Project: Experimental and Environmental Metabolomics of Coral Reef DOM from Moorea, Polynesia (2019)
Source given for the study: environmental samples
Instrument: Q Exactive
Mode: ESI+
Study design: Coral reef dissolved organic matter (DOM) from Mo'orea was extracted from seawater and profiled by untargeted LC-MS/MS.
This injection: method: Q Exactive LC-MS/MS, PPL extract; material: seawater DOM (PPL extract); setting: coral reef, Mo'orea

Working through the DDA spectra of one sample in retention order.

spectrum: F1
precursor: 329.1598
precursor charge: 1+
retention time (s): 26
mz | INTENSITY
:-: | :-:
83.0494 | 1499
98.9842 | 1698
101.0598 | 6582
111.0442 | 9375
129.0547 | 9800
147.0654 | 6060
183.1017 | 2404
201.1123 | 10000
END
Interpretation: Composition C16H25O7+; not identified further.
Chance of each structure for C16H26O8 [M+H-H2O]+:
6-[4-(5-carboxypentanoyloxy)butoxy]-6-oxohexanoic acid, O=C(O)CCCCC(=O)OCCCCOC(=O)CCCCC(=O)O (17%)
6-[3-(5-carboxypentanoyloxy)butoxy]-6-oxohexanoic acid, CC(CCOC(=O)CCCCC(=O)O)OC(=O)CCCCC(=O)O (12%)
CC(COC(=O)CCCCC(=O)O)COC(=O)CCCCC(=O)O (12%)
not listed (59%)
Peak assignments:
201.1123 = C10H17O4+
183.1017 = C10H15O3+
147.0654 = C6H11O4+
129.0547 = C6H9O3+
111.0442 = C6H7O2+
101.0598 = C5H9O2+
83.0494 = C5H7O+

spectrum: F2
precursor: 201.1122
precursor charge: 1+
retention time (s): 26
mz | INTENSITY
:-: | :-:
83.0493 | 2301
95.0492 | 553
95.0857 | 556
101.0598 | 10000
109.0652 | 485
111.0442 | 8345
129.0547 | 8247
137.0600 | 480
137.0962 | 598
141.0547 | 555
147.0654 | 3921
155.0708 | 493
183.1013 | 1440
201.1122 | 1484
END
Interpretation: Composition C10H17O4+; not identified further. Possibly formed in the source.
Peak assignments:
201.1122 = precursor
183.1013 = C10H15O3+ loss of H2O
155.0708 = C8H11O3+ loss of C2H6O
147.0654 = C6H11O4+ loss of C4H6
141.0547 = C7H9O3+ loss of C3H8O
137.0962 = C9H13O+ loss of CH2O2 + H2O
137.0600 = C8H9O2+ loss of C2H8O2
129.0547 = C6H9O3+ loss of C4H8O
111.0442 = C6H7O2+ loss of C4H10O2
109.0652 = C7H9O+ loss of C3H8O3
101.0598 = C5H9O2+
95.0857 = C7H11+
95.0492 = C6H7O+
83.0493 = C5H7O+

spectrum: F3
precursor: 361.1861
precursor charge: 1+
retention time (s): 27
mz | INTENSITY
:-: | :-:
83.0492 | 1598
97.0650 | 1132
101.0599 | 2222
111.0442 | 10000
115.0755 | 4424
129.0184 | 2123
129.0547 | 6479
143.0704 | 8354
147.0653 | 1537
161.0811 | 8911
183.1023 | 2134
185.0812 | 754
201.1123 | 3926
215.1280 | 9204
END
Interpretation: Likely formula C17H28O8 ([M+H]+, ion C17H29O8+).
Peak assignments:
215.1280 = C11H19O4+
201.1123 = C10H17O4+
185.0812 = C9H13O4+
183.1023 = C10H15O3+
161.0811 = C7H13O4+
147.0653 = C6H11O4+
143.0704 = C7H11O3+
129.0547 = C6H9O3+
129.0184 = C5H5O4+
115.0755 = C6H11O2+
111.0442 = C6H7O2+
101.0599 = C5H9O2+
97.0650 = C6H9O+
83.0492 = C5H7O+

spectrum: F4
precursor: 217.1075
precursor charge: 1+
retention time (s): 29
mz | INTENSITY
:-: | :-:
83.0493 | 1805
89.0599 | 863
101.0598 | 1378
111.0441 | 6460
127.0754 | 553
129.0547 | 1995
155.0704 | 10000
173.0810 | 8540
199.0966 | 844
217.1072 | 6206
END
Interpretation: Composition C10H17O5+; not identified further.
Peak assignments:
217.1072 = precursor
199.0966 = C10H15O4+ loss of H2O
173.0810 = C8H13O4+ loss of C2H4O
155.0704 = C8H11O3+ loss of C2H6O2
129.0547 = C6H9O3+ loss of C4H8O2
127.0754 = C7H11O2+ loss of C3H6O3
111.0441 = C6H7O2+
101.0598 = C5H9O2+
89.0599 = C4H9O2+
83.0493 = C5H7O+

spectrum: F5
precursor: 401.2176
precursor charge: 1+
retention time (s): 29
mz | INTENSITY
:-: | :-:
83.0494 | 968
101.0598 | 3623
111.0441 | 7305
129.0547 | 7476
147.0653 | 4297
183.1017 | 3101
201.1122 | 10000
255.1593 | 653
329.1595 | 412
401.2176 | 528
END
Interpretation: Composition C20H33O8+; not identified further. Likely class: Carboxylic acids and derivatives.
Peak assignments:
401.2176 = precursor
329.1595 = C16H25O7+ loss of C4H8O
255.1593 = C14H23O4+
201.1122 = C10H17O4+
183.1017 = C10H15O3+
147.0653 = C6H11O4+
129.0547 = C6H9O3+
111.0441 = C6H7O2+
101.0598 = C5H9O2+
83.0494 = C5H7O+

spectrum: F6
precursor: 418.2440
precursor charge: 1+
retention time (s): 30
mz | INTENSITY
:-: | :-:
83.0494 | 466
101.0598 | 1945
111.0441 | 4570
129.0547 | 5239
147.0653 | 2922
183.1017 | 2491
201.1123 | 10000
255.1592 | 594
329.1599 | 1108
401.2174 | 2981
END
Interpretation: Formula C20H32O8, ion [M+NH4]+. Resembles (AA-BD)2 cylic (O=C1CCCCC(=O)OCCCCOC(=O)CCCCC(=O)OCCCCO1) but not peak for peak; possibly an isomer.
Peak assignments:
401.2174 = C20H33O8+ loss of NH3
255.1592 = C14H23O4+
201.1123 = C10H17O4+
183.1017 = C10H15O3+
147.0653 = C6H11O4+
129.0547 = C6H9O3+
111.0441 = C6H7O2+
101.0598 = C5H9O2+
83.0494 = C5H7O+

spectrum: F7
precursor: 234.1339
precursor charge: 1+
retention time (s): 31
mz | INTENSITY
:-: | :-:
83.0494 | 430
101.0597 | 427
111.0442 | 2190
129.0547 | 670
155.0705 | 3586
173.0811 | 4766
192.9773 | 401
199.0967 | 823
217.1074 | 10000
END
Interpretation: Composition C10H20NO5+; not identified further.
Peak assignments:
217.1074 = C10H17O5+ loss of NH3
199.0967 = C10H15O4+ loss of H2O + NH3
173.0811 = C8H13O4+ loss of C2H7NO
155.0705 = C8H11O3+ loss of C2H9NO2
129.0547 = C6H9O3+
111.0442 = C6H7O2+
101.0597 = C5H9O2+
83.0494 = C5H7O+

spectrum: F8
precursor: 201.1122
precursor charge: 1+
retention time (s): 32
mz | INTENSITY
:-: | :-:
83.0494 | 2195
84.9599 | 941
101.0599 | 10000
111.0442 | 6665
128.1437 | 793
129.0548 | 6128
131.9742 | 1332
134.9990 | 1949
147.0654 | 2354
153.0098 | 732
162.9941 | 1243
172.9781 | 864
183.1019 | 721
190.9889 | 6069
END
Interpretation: Composition C10H17O4+; not identified further. Possibly formed in the source.
Peak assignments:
183.1019 = C10H15O3+ loss of H2O
147.0654 = C6H11O4+ loss of C4H6
129.0548 = C6H9O3+ loss of C4H8O
111.0442 = C6H7O2+ loss of C4H10O2
101.0599 = C5H9O2+
83.0494 = C5H7O+

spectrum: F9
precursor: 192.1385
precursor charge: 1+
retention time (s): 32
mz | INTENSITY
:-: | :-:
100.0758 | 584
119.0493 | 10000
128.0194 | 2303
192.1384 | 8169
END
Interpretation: Composition C12H18NO+; not identified further.
Peak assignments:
192.1384 = precursor
119.0493 = C8H7O+ loss of C4H11N
100.0758 = C5H10NO+ loss of C7H8

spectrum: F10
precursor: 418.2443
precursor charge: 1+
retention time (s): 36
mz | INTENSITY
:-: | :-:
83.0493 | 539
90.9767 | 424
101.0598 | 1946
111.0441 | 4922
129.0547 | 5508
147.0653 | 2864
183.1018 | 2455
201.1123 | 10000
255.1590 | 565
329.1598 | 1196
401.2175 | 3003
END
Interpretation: Tentative: (AA-BD)2 cylic (C20H32O8, [M+NH4]+), C1CCOC(=O)CCCCC(=O)OCCCCOC(=O)CCCCC(=O)OC1, or a close isomer.
Peak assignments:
401.2175 = C20H33O8+ loss of NH3
255.1590 = C14H23O4+
201.1123 = C10H17O4+
183.1018 = C10H15O3+
147.0653 = C6H11O4+
129.0547 = C6H9O3+
111.0441 = C6H7O2+
101.0598 = C5H9O2+
83.0493 = C5H7O+

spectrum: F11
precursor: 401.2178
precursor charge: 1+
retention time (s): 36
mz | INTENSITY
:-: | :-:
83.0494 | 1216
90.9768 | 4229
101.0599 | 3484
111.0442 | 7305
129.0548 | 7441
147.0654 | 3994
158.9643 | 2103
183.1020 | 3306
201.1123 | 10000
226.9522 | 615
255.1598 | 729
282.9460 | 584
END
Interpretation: Composition C20H33O8+; not identified further. Likely class: Carboxylic acids and derivatives.
Peak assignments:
255.1598 = C14H23O4+
201.1123 = C10H17O4+
183.1020 = C10H15O3+
147.0654 = C6H11O4+
129.0548 = C6H9O3+
111.0442 = C6H7O2+
101.0599 = C5H9O2+
83.0494 = C5H7O+

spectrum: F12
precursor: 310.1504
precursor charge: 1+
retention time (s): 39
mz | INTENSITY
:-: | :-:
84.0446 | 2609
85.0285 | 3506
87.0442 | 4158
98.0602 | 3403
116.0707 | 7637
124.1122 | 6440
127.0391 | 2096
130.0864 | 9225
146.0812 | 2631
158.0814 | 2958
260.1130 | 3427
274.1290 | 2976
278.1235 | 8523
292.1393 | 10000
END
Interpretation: Composition C12H24NO8+; not identified further.
Peak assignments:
292.1393 = C12H22NO7+ loss of H2O
278.1235 = C11H20NO7+ loss of CH4O
274.1290 = C12H20NO6+ loss of 2 H2O
260.1130 = C11H18NO6+ loss of CH6O2
158.0814 = C7H12NO3+
146.0812 = C6H12NO3+
130.0864 = C6H12NO2+
127.0391 = C6H7O3+
124.1122 = C8H14N+
116.0707 = C5H10NO2+
98.0602 = C5H8NO+
87.0442 = C4H7O2+
85.0285 = C4H5O2+
84.0446 = C4H6NO+

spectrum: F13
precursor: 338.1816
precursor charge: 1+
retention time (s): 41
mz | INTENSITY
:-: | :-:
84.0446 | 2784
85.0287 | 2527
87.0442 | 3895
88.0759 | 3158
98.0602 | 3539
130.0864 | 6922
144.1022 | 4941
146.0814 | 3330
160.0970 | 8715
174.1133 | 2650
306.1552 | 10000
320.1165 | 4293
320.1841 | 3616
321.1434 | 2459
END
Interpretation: Likely formula C14H27NO8 ([M+H]+, ion C14H28NO8+).
Peak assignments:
306.1552 = C13H24NO7+ loss of CH4O
174.1133 = C8H16NO3+
160.0970 = C7H14NO3+
146.0814 = C6H12NO3+
144.1022 = C7H14NO2+
130.0864 = C6H12NO2+
98.0602 = C5H8NO+
88.0759 = C4H10NO+
87.0442 = C4H7O2+
85.0287 = C4H5O2+
84.0446 = C4H6NO+

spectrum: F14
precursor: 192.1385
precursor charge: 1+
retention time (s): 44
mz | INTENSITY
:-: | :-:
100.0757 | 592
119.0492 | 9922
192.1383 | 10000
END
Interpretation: Composition C12H18NO+; not identified further.
Peak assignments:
192.1383 = precursor
119.0492 = C8H7O+ loss of C4H11N
100.0757 = C5H10NO+ loss of C7H8

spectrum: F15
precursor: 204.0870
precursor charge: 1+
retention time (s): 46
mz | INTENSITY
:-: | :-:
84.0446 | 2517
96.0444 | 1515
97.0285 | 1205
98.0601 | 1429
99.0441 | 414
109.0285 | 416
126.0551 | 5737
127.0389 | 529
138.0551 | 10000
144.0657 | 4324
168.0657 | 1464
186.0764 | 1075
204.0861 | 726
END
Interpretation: Composition C8H14NO5+; not identified further.
Peak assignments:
204.0861 = precursor
186.0764 = C8H12NO4+ loss of H2O
168.0657 = C8H10NO3+ loss of 2 H2O
144.0657 = C6H10NO3+ loss of C2H4O2
138.0551 = C7H8NO2+ loss of CH6O3
127.0389 = C6H7O3+ loss of C2H7NO2
126.0551 = C6H8NO2+ loss of C2H6O3
109.0285 = C6H5O2+ loss of C2H9NO3
99.0441 = C5H7O2+
98.0601 = C5H8NO+
97.0285 = C5H5O2+
96.0444 = C5H6NO+
84.0446 = C4H6NO+

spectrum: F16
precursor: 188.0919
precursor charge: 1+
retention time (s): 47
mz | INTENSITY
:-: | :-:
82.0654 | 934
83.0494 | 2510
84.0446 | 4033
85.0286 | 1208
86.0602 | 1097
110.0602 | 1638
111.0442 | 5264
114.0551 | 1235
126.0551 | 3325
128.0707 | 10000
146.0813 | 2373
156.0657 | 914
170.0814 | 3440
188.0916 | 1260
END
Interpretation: Composition C8H14NO4+; not identified further.
Peak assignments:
188.0916 = precursor
170.0814 = C8H12NO3+ loss of H2O
156.0657 = C7H10NO3+ loss of CH4O
146.0813 = C6H12NO3+ loss of C2H2O
128.0707 = C6H10NO2+ loss of C2H4O2
126.0551 = C6H8NO2+ loss of C2H6O2
114.0551 = C5H8NO2+ loss of C3H6O2
111.0442 = C6H7O2+ loss of C2H7NO2
110.0602 = C6H8NO+ loss of C2H6O3
86.0602 = C4H8NO+
85.0286 = C4H5O2+
84.0446 = C4H6NO+
83.0494 = C5H7O+
82.0654 = C5H8N+

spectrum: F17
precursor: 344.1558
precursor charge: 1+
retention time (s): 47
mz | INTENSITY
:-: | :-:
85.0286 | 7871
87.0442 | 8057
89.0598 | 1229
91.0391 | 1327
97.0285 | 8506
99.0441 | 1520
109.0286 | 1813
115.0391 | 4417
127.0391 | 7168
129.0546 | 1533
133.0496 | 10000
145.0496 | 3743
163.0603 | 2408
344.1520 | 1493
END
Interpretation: Likely formula C12H22O10 ([M+NH4]+, ion C12H26NO10+).
Peak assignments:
344.1520 = precursor
163.0603 = C6H11O5+
145.0496 = C6H9O4+
133.0496 = C5H9O4+
129.0546 = C6H9O3+
127.0391 = C6H7O3+
115.0391 = C5H7O3+
109.0286 = C6H5O2+
99.0441 = C5H7O2+
97.0285 = C5H5O2+
91.0391 = C3H7O3+
89.0598 = C4H9O2+
87.0442 = C4H7O2+
85.0286 = C4H5O2+

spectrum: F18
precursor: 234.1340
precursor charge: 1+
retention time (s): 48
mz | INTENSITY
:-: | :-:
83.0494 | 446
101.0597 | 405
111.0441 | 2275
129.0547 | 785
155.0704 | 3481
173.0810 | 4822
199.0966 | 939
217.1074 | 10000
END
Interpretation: Composition C10H20NO5+; not identified further.
Peak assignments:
217.1074 = C10H17O5+ loss of NH3
199.0966 = C10H15O4+ loss of H2O + NH3
173.0810 = C8H13O4+ loss of C2H7NO
155.0704 = C8H11O3+ loss of C2H9NO2
129.0547 = C6H9O3+
111.0441 = C6H7O2+
101.0597 = C5H9O2+
83.0494 = C5H7O+

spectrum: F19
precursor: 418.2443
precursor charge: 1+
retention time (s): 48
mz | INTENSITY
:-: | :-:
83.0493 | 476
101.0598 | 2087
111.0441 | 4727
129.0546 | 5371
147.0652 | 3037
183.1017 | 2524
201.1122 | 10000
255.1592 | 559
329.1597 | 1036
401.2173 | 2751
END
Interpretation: Formula C20H32O8, ion [M+NH4]+. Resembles (AA-BD)2 cylic (O=C1CCCCC(=O)OCCCCOC(=O)CCCCC(=O)OCCCCO1) but not peak for peak; possibly an isomer.
Peak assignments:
401.2173 = C20H33O8+ loss of NH3
255.1592 = C14H23O4+
201.1122 = C10H17O4+
183.1017 = C10H15O3+
147.0652 = C6H11O4+
129.0546 = C6H9O3+
111.0441 = C6H7O2+
101.0598 = C5H9O2+
83.0493 = C5H7O+

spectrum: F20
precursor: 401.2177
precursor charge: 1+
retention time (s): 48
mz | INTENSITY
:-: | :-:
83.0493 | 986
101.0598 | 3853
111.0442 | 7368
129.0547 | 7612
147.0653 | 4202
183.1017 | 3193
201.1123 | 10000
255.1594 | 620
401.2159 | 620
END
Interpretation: Composition C20H33O8+; not identified further.
Peak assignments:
401.2159 = precursor
255.1594 = C14H23O4+
201.1123 = C10H17O4+
183.1017 = C10H15O3+
147.0653 = C6H11O4+
129.0547 = C6H9O3+
111.0442 = C6H7O2+
101.0598 = C5H9O2+
83.0493 = C5H7O+
